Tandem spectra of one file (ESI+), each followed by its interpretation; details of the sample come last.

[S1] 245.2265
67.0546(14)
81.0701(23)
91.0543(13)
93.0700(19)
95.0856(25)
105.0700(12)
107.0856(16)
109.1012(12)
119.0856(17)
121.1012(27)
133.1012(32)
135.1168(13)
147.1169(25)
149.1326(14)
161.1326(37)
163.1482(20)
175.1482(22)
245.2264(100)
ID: Composition C18H29+; not identified further. (p = 1.00). Retention 7.3 min.
Peak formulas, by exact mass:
67.0546 C5H7+ loss of C13H22
81.0701 C6H9+ loss of C12H20
91.0543 C7H7+ loss of C11H22
93.0700 C7H9+ loss of C11H20
95.0856 C7H11+ loss of C11H18
105.0700 C8H9+ loss of C10H20
107.0856 C8H11+ loss of C10H18
109.1012 C8H13+ loss of C10H16
119.0856 C9H11+ loss of C9H18
121.1012 C9H13+ loss of C9H16
133.1012 C10H13+ loss of C8H16
135.1168 C10H15+ loss of C8H14
147.1169 C11H15+ loss of C7H14
149.1326 C11H17+ loss of C7H12
161.1326 C12H17+ loss of C6H12
163.1482 C12H19+ loss of C6H10
175.1482 C13H19+ loss of C5H10
245.2264 C18H29+ (precursor)

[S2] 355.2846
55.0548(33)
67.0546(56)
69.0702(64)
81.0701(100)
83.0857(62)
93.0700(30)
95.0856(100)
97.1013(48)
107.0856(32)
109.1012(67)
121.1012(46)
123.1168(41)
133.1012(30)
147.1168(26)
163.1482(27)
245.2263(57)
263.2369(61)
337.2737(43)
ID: Likely formula C21H38O4 ([M+H]+, ion C21H39O4+). Likely class: Fatty Acyls. (p = 0.95). Retention 7.3 min.
Peak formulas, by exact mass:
55.0548 C4H7+
67.0546 C5H7+
69.0702 C5H9+
81.0701 C6H9+
83.0857 C6H11+
93.0700 C7H9+
95.0856 C7H11+
97.1013 C7H13+
107.0856 C8H11+
109.1012 C8H13+
121.1012 C9H13+
123.1168 C9H15+
133.1012 C10H13+
147.1168 C11H15+
163.1482 C12H19+ loss of C9H20O4
245.2263 C18H29+ loss of C3H10O4
263.2369 C18H31O+ loss of C3H8O3
337.2737 C21H37O3+ loss of H2O

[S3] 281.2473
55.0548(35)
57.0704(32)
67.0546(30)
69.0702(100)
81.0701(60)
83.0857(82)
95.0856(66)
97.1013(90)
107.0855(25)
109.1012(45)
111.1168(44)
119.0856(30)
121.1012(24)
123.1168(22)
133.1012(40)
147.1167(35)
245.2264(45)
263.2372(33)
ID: Composition C18H33O2+; not identified further. Likely class: Fatty Acyls. (p = 1.00). Retention 7.3 min.
Peak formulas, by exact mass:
55.0548 C4H7+
57.0704 C4H9+
67.0546 C5H7+
69.0702 C5H9+
81.0701 C6H9+
83.0857 C6H11+ loss of C12H22O2
95.0856 C7H11+ loss of C11H22O2
97.1013 C7H13+ loss of C11H20O2
107.0855 C8H11+ loss of C10H22O2
109.1012 C8H13+ loss of C10H20O2
111.1168 C8H15+ loss of C10H18O2
119.0856 C9H11+ loss of C9H22O2
121.1012 C9H13+ loss of C9H20O2
123.1168 C9H15+ loss of C9H18O2
133.1012 C10H13+ loss of C8H20O2
147.1167 C11H15+ loss of C7H18O2
245.2264 C18H29+ loss of 2 H2O
263.2372 C18H31O+ loss of H2O

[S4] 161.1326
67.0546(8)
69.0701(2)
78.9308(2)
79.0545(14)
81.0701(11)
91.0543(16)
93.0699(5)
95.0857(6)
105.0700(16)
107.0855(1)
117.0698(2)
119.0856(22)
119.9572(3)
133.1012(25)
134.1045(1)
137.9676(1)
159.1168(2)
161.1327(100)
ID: Composition C12H17+; not identified further. Possibly formed in the source. (p = 0.99). Retention 7.3 min.
Peak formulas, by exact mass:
67.0546 C5H7+ loss of C7H10
69.0701 C5H9+ loss of C7H8
79.0545 C6H7+ loss of C6H10
81.0701 C6H9+ loss of C6H8
91.0543 C7H7+ loss of C5H10
93.0699 C7H9+ loss of C5H8
95.0857 C7H11+ loss of C5H6
105.0700 C8H9+ loss of C4H8
107.0855 C8H11+ loss of C4H6
117.0698 C9H9+ loss of C3H8
119.0856 C9H11+ loss of C3H6
133.1012 C10H13+ loss of C2H4
161.1327 C12H17+ (precursor)

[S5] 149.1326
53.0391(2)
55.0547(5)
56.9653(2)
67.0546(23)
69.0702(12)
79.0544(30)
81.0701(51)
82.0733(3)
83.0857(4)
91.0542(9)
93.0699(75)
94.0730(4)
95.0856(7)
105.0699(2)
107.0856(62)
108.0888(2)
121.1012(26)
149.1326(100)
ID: Composition C11H17+; not identified further. (p = 1.00). Retention 7.3 min.
Peak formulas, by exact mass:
55.0547 C4H7+ loss of C7H10
67.0546 C5H7+ loss of C6H10
69.0702 C5H9+ loss of C6H8
79.0544 C6H7+ loss of C5H10
81.0701 C6H9+ loss of C5H8
83.0857 C6H11+ loss of C5H6
91.0542 C7H7+ loss of C4H10
93.0699 C7H9+ loss of C4H8
95.0856 C7H11+ loss of C4H6
107.0856 C8H11+ loss of C3H6
121.1012 C9H13+ loss of C2H4
149.1326 C11H17+ (precursor)

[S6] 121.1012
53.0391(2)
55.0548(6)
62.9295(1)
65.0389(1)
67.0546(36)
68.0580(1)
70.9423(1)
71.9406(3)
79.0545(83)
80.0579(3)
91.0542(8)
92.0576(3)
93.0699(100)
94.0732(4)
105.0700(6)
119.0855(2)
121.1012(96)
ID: Composition C9H13+; not identified further. (p = 1.00). Retention 7.3 min.
Peak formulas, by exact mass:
55.0548 C4H7+ loss of C5H6
67.0546 C5H7+ loss of C4H6
79.0545 C6H7+ loss of C3H6
91.0542 C7H7+ loss of C2H6
93.0699 C7H9+ loss of C2H4
105.0700 C8H9+ loss of CH4
121.1012 C9H13+ (precursor)

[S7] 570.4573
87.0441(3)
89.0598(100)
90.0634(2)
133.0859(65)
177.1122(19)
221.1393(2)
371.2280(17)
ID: Likely formula C29H60O9 ([M+NH4]+, ion C29H64NO9+). Likely class: Organooxygen compounds. (p = 0.96). Retention 7.4 min.
Peak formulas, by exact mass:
89.0598 C4H9O2+
133.0859 C6H13O3+
177.1122 C8H17O4+
371.2280 C16H35O9+ loss of C13H29N
Candidates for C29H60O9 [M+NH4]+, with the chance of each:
CCCCCCCCCCCC(C)OCCOCCOCCOCCOCCOCCOCCOCCO (0.26)
CCCCCCCCCCCCCOCCOCCOCCOCCOCCOCCOCCOCCO (0.14)
CCCCCCCCCCC(CC)OCCOCCOCCOCCOCCOCCOCCOCCO (in silico) (0.04)
CCCCCCC(CCCCCC)OCCOCCOCCOCCOCCOCCOCCOCCO (in silico) (0.03)
something else (0.53)

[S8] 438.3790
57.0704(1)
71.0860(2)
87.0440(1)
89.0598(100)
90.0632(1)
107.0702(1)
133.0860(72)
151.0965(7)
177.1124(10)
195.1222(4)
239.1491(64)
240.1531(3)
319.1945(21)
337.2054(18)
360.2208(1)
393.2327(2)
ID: Likely formula C23H48O6 ([M+NH4]+, ion C23H52NO6+). Likely class: Organooxygen compounds. (p = 0.97). Retention 7.4 min.
Peak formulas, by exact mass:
151.0965 C6H15O4+
239.1491 C10H23O6+ loss of C13H29N
Candidates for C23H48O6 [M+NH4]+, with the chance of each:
2-[2-[2-[2-(2-tridecoxyethoxy)ethoxy]ethoxy]ethoxy]ethanol, CCCCCCCCCCCCCOCCOCCOCCOCCOCCO (0.14)
CCCCCCCCCCCC(C)OCCOCCOCCOCCOCCO (in silico) (0.09)
CCCCCCCC(CCCCC)OCCOCCOCCOCCOCCO (0.03)
something else (0.74)

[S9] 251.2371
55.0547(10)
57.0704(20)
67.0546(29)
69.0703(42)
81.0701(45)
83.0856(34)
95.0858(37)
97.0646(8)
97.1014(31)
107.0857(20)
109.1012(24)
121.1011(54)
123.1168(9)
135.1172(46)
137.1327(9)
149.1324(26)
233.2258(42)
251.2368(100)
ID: Composition C17H31O+; not identified further. (p = 1.00). Retention 7.5 min.
Peak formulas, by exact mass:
55.0547 C4H7+ loss of C13H24O
57.0704 C4H9+ loss of C13H22O
67.0546 C5H7+ loss of C12H24O
69.0703 C5H9+ loss of C12H22O
81.0701 C6H9+ loss of C11H22O
83.0856 C6H11+ loss of C11H20O
95.0858 C7H11+ loss of C10H20O
97.0646 C6H9O+ loss of C11H22
97.1014 C7H13+ loss of C10H18O
107.0857 C8H11+ loss of C9H20O
109.1012 C8H13+ loss of C9H18O
121.1011 C9H13+ loss of C8H18O
123.1168 C9H15+ loss of C8H16O
135.1172 C10H15+ loss of C7H16O
137.1327 C10H17+ loss of C7H14O
149.1324 C11H17+ loss of C6H14O
233.2258 C17H29+ loss of H2O
251.2368 C17H31O+ (precursor)

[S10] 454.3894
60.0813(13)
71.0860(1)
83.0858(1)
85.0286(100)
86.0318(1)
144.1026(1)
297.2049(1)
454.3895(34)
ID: Composition C27H52NO4+; not identified further. Likely class: Fatty Acyls. (p = 1.00). Retention 7.5 min.
Peak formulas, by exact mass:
60.0813 C3H10N+
85.0286 C4H5O2+
454.3895 C27H52NO4+ (precursor)

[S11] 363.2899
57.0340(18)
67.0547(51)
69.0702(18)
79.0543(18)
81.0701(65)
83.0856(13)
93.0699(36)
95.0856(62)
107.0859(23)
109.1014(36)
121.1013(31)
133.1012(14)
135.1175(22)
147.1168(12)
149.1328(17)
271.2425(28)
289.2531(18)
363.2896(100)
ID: Composition C23H39O3+; not identified further. (p = 1.00). Retention 7.6 min.
Peak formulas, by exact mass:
57.0340 C3H5O+
67.0547 C5H7+
69.0702 C5H9+
79.0543 C6H7+
81.0701 C6H9+
83.0856 C6H11+
93.0699 C7H9+
95.0856 C7H11+
107.0859 C8H11+
109.1014 C8H13+
121.1013 C9H13+
133.1012 C10H13+
135.1175 C10H15+
147.1168 C11H15+
149.1328 C11H17+
271.2425 C20H31+ loss of C3H8O3
289.2531 C20H33O+ loss of C3H6O2
363.2896 C23H39O3+ (precursor)

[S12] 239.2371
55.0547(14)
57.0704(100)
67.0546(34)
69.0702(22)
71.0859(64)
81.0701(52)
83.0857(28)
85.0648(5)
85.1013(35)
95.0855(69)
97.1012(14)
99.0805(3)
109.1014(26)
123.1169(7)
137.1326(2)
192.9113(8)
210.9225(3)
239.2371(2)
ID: Composition C16H31O+; not identified further. Likely class: Fatty Acyls. (p = 1.00). Retention 7.6 min.
Peak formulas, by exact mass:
55.0547 C4H7+ loss of C12H24O
57.0704 C4H9+ loss of C12H22O
67.0546 C5H7+ loss of C11H24O
69.0702 C5H9+ loss of C11H22O
71.0859 C5H11+ loss of C11H20O
81.0701 C6H9+ loss of C10H22O
83.0857 C6H11+ loss of C10H20O
85.0648 C5H9O+ loss of C11H22
85.1013 C6H13+ loss of C10H18O
95.0855 C7H11+ loss of C9H20O
97.1012 C7H13+ loss of C9H18O
109.1014 C8H13+ loss of C8H18O
123.1169 C9H15+ loss of C7H16O
239.2371 C16H31O+ (precursor)

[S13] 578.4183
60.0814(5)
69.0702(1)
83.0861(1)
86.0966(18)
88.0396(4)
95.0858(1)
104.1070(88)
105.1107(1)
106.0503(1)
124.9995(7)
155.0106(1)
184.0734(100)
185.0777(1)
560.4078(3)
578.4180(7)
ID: Lipid: LPC 22:1 (C30H60NO7P, [M+H]+). Double-bond position and branching are not determined. Retention 7.6 min.
Peak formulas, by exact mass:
60.0814 C3H10N+
86.0966 C5H12N+
104.1070 C5H14NO+
124.9995 C2H6O4P+
184.0734 C5H15NO4P+
578.4180 C30H61NO7P+ (precursor)

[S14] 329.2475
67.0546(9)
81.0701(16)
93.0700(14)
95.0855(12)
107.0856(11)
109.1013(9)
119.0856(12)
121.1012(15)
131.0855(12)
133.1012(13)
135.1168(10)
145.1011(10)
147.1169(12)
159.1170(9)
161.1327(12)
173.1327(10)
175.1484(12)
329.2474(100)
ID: Composition C22H33O2+; not identified further. Likely class: Fatty Acyls. (p = 1.00). Retention 7.8 min.
Peak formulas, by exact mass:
67.0546 C5H7+
81.0701 C6H9+
93.0700 C7H9+
95.0855 C7H11+
107.0856 C8H11+
109.1013 C8H13+
119.0856 C9H11+
121.1012 C9H13+
131.0855 C10H11+ loss of C12H22O2
133.1012 C10H13+ loss of C12H20O2
135.1168 C10H15+ loss of C12H18O2
145.1011 C11H13+ loss of C11H20O2
147.1169 C11H15+ loss of C11H18O2
159.1170 C12H15+ loss of C10H18O2
161.1327 C12H17+ loss of C10H16O2
173.1327 C13H17+ loss of C9H16O2
175.1484 C13H19+ loss of C9H14O2
329.2474 C22H33O2+ (precursor)

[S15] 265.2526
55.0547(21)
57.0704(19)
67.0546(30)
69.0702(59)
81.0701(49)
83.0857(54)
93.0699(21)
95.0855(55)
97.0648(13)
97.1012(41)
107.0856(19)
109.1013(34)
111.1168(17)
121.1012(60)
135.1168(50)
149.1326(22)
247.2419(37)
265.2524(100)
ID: Composition C18H33O+; not identified further. Likely class: Fatty Acyls. (p = 1.00). Retention 7.8 min.
Peak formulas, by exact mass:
55.0547 C4H7+
57.0704 C4H9+
67.0546 C5H7+ loss of C13H26O
69.0702 C5H9+ loss of C13H24O
81.0701 C6H9+ loss of C12H24O
83.0857 C6H11+ loss of C12H22O
93.0699 C7H9+ loss of C11H24O
95.0855 C7H11+ loss of C11H22O
97.0648 C6H9O+ loss of C12H24
97.1012 C7H13+ loss of C11H20O
107.0856 C8H11+ loss of C10H22O
109.1013 C8H13+ loss of C10H20O
111.1168 C8H15+ loss of C10H18O
121.1012 C9H13+ loss of C9H20O
135.1168 C10H15+ loss of C8H18O
149.1326 C11H17+ loss of C7H16O
247.2419 C18H31+ loss of H2O
265.2524 C18H33O+ (precursor)

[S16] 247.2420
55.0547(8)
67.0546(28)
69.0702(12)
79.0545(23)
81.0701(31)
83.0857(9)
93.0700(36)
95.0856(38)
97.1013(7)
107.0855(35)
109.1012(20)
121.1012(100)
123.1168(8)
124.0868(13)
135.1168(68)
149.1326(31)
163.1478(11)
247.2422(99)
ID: Composition C18H31+; not identified further. (p = 1.00). Retention 7.8 min.
Peak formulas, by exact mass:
55.0547 C4H7+ loss of C14H24
67.0546 C5H7+ loss of C13H24
69.0702 C5H9+ loss of C13H22
79.0545 C6H7+ loss of C12H24
81.0701 C6H9+ loss of C12H22
83.0857 C6H11+ loss of C12H20
93.0700 C7H9+ loss of C11H22
95.0856 C7H11+ loss of C11H20
97.1013 C7H13+ loss of C11H18
107.0855 C8H11+ loss of C10H20
109.1012 C8H13+ loss of C10H18
121.1012 C9H13+ loss of C9H18
123.1168 C9H15+ loss of C9H16
135.1168 C10H15+ loss of C8H16
149.1326 C11H17+ loss of C7H14
163.1478 C12H19+ loss of C6H12
247.2422 C18H31+ (precursor)

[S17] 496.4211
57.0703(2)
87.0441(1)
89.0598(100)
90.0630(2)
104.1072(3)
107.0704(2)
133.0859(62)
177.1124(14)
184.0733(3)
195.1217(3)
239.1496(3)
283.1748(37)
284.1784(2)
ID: Likely formula C26H54O7 ([M+NH4]+, ion C26H58NO7+). Likely class: Organooxygen compounds. (p = 0.92). Retention 7.8 min.
Peak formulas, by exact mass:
283.1748 C12H27O7+
Candidates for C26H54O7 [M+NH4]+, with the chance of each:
3,6,9,12,15,18-Hexaoxadotriacontan-1-ol, CCCCCCCCCCCCCCOCCOCCOCCOCCOCCOCCO (0.30)
CCCCCCCCCCCCC(C)OCCOCCOCCOCCOCCOCCO (in silico) (0.07)
something else (0.63)

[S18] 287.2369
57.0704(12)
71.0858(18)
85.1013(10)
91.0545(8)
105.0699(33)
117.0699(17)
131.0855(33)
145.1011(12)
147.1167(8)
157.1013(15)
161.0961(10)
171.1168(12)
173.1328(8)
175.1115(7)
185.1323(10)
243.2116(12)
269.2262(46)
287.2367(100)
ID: Composition C20H31O+; not identified further. (p = 1.00). Retention 7.8 min.
Peak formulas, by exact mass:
57.0704 C4H9+
71.0858 C5H11+
85.1013 C6H13+
91.0545 C7H7+ loss of C13H24O
105.0699 C8H9+ loss of C12H22O
117.0699 C9H9+ loss of C11H22O
131.0855 C10H11+ loss of C10H20O
145.1011 C11H13+ loss of C9H18O
147.1167 C11H15+ loss of C9H16O
157.1013 C12H13+ loss of C8H18O
161.0961 C11H13O+ loss of C9H18
171.1168 C13H15+ loss of C7H16O
173.1328 C13H17+ loss of C7H14O
175.1115 C12H15O+ loss of C8H16
185.1323 C14H17+ loss of C6H14O
243.2116 C18H27+ loss of C2H4O
269.2262 C20H29+ loss of H2O
287.2367 C20H31O+ (precursor)

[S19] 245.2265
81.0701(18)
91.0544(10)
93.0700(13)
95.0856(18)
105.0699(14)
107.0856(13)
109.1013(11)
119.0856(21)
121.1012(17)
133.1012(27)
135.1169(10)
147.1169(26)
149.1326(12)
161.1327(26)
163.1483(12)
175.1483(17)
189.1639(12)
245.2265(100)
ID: Composition C18H29+; not identified further. (p = 1.00). Retention 7.9 min.
Peak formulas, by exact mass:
81.0701 C6H9+ loss of C12H20
91.0544 C7H7+ loss of C11H22
93.0700 C7H9+ loss of C11H20
95.0856 C7H11+ loss of C11H18
105.0699 C8H9+ loss of C10H20
107.0856 C8H11+ loss of C10H18
109.1013 C8H13+ loss of C10H16
119.0856 C9H11+ loss of C9H18
121.1012 C9H13+ loss of C9H16
133.1012 C10H13+ loss of C8H16
135.1169 C10H15+ loss of C8H14
147.1169 C11H15+ loss of C7H14
149.1326 C11H17+ loss of C7H12
161.1327 C12H17+ loss of C6H12
163.1483 C12H19+ loss of C6H10
175.1483 C13H19+ loss of C5H10
189.1639 C14H21+ loss of C4H8
245.2265 C18H29+ (precursor)

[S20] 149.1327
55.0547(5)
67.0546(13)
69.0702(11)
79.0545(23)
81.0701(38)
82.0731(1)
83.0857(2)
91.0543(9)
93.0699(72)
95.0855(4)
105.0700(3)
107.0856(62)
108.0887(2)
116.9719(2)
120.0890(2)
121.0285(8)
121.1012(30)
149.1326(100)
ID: Composition C11H17+; not identified further. (p = 1.00). Retention 7.9 min.
Peak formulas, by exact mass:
55.0547 C4H7+ loss of C7H10
67.0546 C5H7+ loss of C6H10
69.0702 C5H9+ loss of C6H8
79.0545 C6H7+ loss of C5H10
81.0701 C6H9+ loss of C5H8
91.0543 C7H7+ loss of C4H10
93.0699 C7H9+ loss of C4H8
95.0855 C7H11+ loss of C4H6
105.0700 C8H9+ loss of C3H8
107.0856 C8H11+ loss of C3H6
121.1012 C9H13+ loss of C2H4
149.1326 C11H17+ (precursor)

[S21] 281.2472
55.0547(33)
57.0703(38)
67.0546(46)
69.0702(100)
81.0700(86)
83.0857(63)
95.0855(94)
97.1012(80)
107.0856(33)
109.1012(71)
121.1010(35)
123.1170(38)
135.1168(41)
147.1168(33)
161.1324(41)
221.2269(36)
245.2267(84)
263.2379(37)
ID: Composition C18H33O2+; not identified further. Likely class: Fatty Acyls. (p = 1.00). Retention 7.9 min.
Peak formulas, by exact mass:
55.0547 C4H7+
57.0703 C4H9+
67.0546 C5H7+
69.0702 C5H9+
81.0700 C6H9+
83.0857 C6H11+ loss of C12H22O2
95.0855 C7H11+ loss of C11H22O2
97.1012 C7H13+ loss of C11H20O2
107.0856 C8H11+ loss of C10H22O2
109.1012 C8H13+ loss of C10H20O2
121.1010 C9H13+ loss of C9H20O2
123.1170 C9H15+ loss of C9H18O2
135.1168 C10H15+ loss of C8H18O2
147.1168 C11H15+ loss of C7H18O2
221.2269 C16H29+ loss of C2H4O2
245.2267 C18H29+ loss of 2 H2O
263.2379 C18H31O+ loss of H2O

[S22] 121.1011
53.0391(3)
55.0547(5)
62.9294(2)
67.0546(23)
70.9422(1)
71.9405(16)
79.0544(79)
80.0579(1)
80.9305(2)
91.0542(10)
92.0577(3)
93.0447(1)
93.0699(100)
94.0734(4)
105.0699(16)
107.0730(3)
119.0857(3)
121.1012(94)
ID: Composition C9H13+; not identified further. (p = 1.00). Retention 7.9 min.
Peak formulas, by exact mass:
55.0547 C4H7+ loss of C5H6
67.0546 C5H7+ loss of C4H6
79.0544 C6H7+ loss of C3H6
91.0542 C7H7+ loss of C2H6
93.0699 C7H9+ loss of C2H4
105.0699 C8H9+ loss of CH4
121.1012 C9H13+ (precursor)

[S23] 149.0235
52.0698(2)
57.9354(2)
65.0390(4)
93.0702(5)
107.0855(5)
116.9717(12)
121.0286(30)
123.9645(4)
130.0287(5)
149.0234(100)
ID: Composition C8H5O3+; not identified further. (p = 0.94). Retention 8.0 min.
Peak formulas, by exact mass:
65.0390 C5H5+ loss of C3O3
121.0286 C7H5O2+ loss of CO
149.0234 C8H5O3+ (precursor)

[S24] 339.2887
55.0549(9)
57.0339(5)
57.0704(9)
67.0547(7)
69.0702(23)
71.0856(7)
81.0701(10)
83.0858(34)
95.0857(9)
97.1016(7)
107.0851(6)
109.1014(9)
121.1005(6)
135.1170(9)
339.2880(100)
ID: Likely formula C21H40O4 ([M+H-H2O]+, ion C21H39O3+). Likely class: Glycerolipids. (p = 0.96). Retention 8.1 min.
Peak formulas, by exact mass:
55.0549 C4H7+
57.0339 C3H5O+
57.0704 C4H9+
67.0547 C5H7+
69.0702 C5H9+
71.0856 C5H11+
81.0701 C6H9+
83.0858 C6H11+
95.0857 C7H11+
97.1016 C7H13+
107.0851 C8H11+
109.1014 C8H13+
121.1005 C9H13+
135.1170 C10H15+
339.2880 C21H39O3+ (precursor)

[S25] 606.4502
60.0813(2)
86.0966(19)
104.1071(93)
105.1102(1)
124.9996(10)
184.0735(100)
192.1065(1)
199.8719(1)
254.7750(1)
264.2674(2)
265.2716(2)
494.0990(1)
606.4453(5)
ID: [M+H]+ of LPC 24:1, C32H64NO7P (rule-based lipid annotation). Retention 8.4 min.
Peak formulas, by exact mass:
86.0966 C5H12N+
104.1071 C5H14NO+
124.9996 C2H6O4P+
184.0735 C5H15NO4P+
606.4453 C32H65NO7P+ (precursor)

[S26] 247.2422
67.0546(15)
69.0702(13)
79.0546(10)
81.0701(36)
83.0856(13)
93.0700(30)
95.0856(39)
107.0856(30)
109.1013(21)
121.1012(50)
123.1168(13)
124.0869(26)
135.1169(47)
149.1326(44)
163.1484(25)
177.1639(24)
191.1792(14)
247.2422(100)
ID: Composition C18H31+; not identified further. (p = 1.00). Retention 8.4 min.
Peak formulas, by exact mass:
67.0546 C5H7+ loss of C13H24
69.0702 C5H9+ loss of C13H22
79.0546 C6H7+ loss of C12H24
81.0701 C6H9+ loss of C12H22
83.0856 C6H11+ loss of C12H20
93.0700 C7H9+ loss of C11H22
95.0856 C7H11+ loss of C11H20
107.0856 C8H11+ loss of C10H20
109.1013 C8H13+ loss of C10H18
121.1012 C9H13+ loss of C9H18
123.1168 C9H15+ loss of C9H16
135.1169 C10H15+ loss of C8H16
149.1326 C11H17+ loss of C7H14
163.1484 C12H19+ loss of C6H12
177.1639 C13H21+ loss of C5H10
191.1792 C14H23+ loss of C4H8
247.2422 C18H31+ (precursor)

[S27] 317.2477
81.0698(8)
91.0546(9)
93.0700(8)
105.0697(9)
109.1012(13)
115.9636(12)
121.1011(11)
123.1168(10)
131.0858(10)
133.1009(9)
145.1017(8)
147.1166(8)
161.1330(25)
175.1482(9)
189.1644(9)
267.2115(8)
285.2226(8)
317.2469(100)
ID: Composition C21H33O2+; not identified further. (p = 0.99). Retention 8.4 min.
Peak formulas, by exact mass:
81.0698 C6H9+
91.0546 C7H7+
93.0700 C7H9+
105.0697 C8H9+
109.1012 C8H13+
121.1011 C9H13+ loss of C12H20O2
123.1168 C9H15+ loss of C12H18O2
131.0858 C10H11+ loss of C11H22O2
133.1009 C10H13+ loss of C11H20O2
145.1017 C11H13+ loss of C10H20O2
147.1166 C11H15+ loss of C10H18O2
161.1330 C12H17+ loss of C9H16O2
175.1482 C13H19+ loss of C8H14O2
189.1644 C14H21+ loss of C7H12O2
267.2115 C20H27+ loss of CH6O2
317.2469 C21H33O2+ (precursor)

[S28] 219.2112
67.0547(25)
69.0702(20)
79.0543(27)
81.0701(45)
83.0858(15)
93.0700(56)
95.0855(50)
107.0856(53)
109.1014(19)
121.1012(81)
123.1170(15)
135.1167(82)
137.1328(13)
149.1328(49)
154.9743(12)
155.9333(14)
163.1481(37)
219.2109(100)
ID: Composition C16H27+; not identified further. (p = 1.00). Retention 8.7 min.
Peak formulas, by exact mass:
67.0547 C5H7+ loss of C11H20
69.0702 C5H9+ loss of C11H18
79.0543 C6H7+ loss of C10H20
81.0701 C6H9+ loss of C10H18
83.0858 C6H11+ loss of C10H16
93.0700 C7H9+ loss of C9H18
95.0855 C7H11+ loss of C9H16
107.0856 C8H11+ loss of C8H16
109.1014 C8H13+ loss of C8H14
121.1012 C9H13+ loss of C7H14
123.1170 C9H15+ loss of C7H12
135.1167 C10H15+ loss of C6H12
137.1328 C10H17+ loss of C6H10
149.1328 C11H17+ loss of C5H10
163.1481 C12H19+ loss of C4H8
219.2109 C16H27+ (precursor)

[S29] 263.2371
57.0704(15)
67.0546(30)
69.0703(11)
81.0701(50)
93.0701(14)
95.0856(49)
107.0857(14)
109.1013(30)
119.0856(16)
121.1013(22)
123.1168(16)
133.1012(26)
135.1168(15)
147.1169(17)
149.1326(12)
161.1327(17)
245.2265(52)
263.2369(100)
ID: Composition C18H31O+; not identified further. Likely class: Fatty Acyls. (p = 1.00). Retention 8.9 min.
Peak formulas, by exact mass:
57.0704 C4H9+
67.0546 C5H7+ loss of C13H24O
69.0703 C5H9+ loss of C13H22O
81.0701 C6H9+ loss of C12H22O
93.0701 C7H9+ loss of C11H22O
95.0856 C7H11+ loss of C11H20O
107.0857 C8H11+ loss of C10H20O
109.1013 C8H13+ loss of C10H18O
119.0856 C9H11+ loss of C9H20O
121.1013 C9H13+ loss of C9H18O
123.1168 C9H15+ loss of C9H16O
133.1012 C10H13+ loss of C8H18O
135.1168 C10H15+ loss of C8H16O
147.1169 C11H15+ loss of C7H16O
149.1326 C11H17+ loss of C7H14O
161.1327 C12H17+ loss of C6H14O
245.2265 C18H29+ loss of H2O
263.2369 C18H31O+ (precursor)

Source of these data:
Organism or sample type: Mus musculus
Acquired on: Q Exactive
Sex: female
Extract: methanol-water (1:1)
Method: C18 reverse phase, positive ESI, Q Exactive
Material: vagina
Title: ABX 3D Mouse Plates 17-21
Repository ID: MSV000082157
